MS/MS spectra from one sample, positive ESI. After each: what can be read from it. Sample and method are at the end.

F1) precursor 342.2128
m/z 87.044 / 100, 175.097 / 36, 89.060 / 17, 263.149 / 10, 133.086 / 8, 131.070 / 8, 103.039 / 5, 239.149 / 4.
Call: C14H32NO8+; most likely C14H28O8 as [M+NH4]+. No structure assigned. Eluted at 231 s.
Annotated peaks: 87.044 = C4H7O2+; 89.060 = C4H9O2+; 103.039 = C4H7O3+; 131.070 = C6H11O3+; 133.086 = C6H13O3+; 175.097 = C8H15O4+ loss of C6H17NO4; 239.149 = C10H23O6+ loss of C4H9NO2; 263.149 = C12H23O6+ loss of C2H9NO2
Structure candidates for C14H28O8 [M+NH4]+, most likely first: formylmethyl hexaethylene glycol, O=CCOCCOCCOCCOCCOCCOCCO 0.20; O=C(O)CCCOCCOCCOCCOCCOCCO (in silico) 0.04; 1,4,7,10,13,16-hexaoxacycloicosane-18,19-diol, OC1COCCOCCOCCOCCOCCOCC1O 0.04; something else 0.72

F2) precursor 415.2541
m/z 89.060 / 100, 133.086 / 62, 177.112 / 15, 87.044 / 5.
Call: Tentative: Nonaethylene glycol (C18H38O10, [M+H]+), C(COCCOCCOCCOCCOCCOCCO)OCCOCCO, or a close isomer. Compound class: Organooxygen compounds. Eluted at 234 s.
Annotated peaks: 87.044 = C4H7O2+; 89.060 = C4H9O2+; 133.086 = C6H13O3+; 177.112 = C8H17O4+

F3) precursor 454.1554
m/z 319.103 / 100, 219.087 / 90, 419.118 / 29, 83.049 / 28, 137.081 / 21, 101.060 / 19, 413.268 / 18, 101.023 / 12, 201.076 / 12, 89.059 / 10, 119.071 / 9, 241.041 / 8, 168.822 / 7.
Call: Level 4: C17H28NO13+. Eluted at 234 s.
Annotated peaks: 83.049 = C5H7O+; 89.059 = C4H9O2+; 101.023 = C4H5O3+; 101.060 = C5H9O2+; 119.071 = C5H11O3+; 137.081 = C5H13O4+; 201.076 = C9H13O5+; 219.087 = C9H15O6+; 319.103 = C13H19O9+ loss of C4H9NO4; 419.118 = C17H23O12+ loss of H2O + NH3

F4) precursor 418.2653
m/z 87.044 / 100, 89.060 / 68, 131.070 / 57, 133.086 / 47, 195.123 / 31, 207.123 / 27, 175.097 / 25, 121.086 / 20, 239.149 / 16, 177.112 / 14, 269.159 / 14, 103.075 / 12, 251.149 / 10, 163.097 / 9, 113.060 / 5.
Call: C17H40NO10+; most likely C17H36O10 as [M+NH4]+. No structure assigned. Eluted at 231 s.
Annotated peaks: 87.044 = C4H7O2+; 89.060 = C4H9O2+; 103.075 = C5H11O2+; 113.060 = C6H9O2+; 121.086 = C5H13O3+; 131.070 = C6H11O3+; 133.086 = C6H13O3+; 163.097 = C7H15O4+; 175.097 = C8H15O4+; 177.112 = C8H17O4+; 195.123 = C8H19O5+; 207.123 = C9H19O5+; 239.149 = C10H23O6+ loss of C7H17NO4; 269.159 = C11H25O7+ loss of C6H15NO3

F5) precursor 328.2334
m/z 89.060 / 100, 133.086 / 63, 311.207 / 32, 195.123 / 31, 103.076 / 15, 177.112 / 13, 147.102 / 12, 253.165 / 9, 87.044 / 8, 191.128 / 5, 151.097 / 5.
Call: C14H34NO7+; most likely C14H30O7 as [M+NH4]+. No structure assigned. Likely class: Organooxygen compounds. Eluted at 241 s.
Annotated peaks: 87.044 = C4H7O2+; 89.060 = C4H9O2+; 103.076 = C5H11O2+; 133.086 = C6H13O3+ loss of C8H21NO4; 147.102 = C7H15O3+ loss of C7H19NO4; 151.097 = C6H15O4+ loss of C8H19NO3; 177.112 = C8H17O4+ loss of C6H17NO3; 195.123 = C8H19O5+ loss of C6H15NO2; 253.165 = C11H25O6+ loss of C3H9NO; 311.207 = C14H31O7+ loss of NH3
Structure candidates for C14H30O7 [M+NH4]+, most likely first: OCCCOCCOCCOCCOCCOCCCO 0.10; OCCCOCCCOCCOCCOCCOCCO (in silico) 0.05; CC(O)COC(C)COCCOCCOCCOCCO (in silico) 0.04; something else 0.81

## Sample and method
Mass spectrometer: Q Exactive
Run type: blank
Method: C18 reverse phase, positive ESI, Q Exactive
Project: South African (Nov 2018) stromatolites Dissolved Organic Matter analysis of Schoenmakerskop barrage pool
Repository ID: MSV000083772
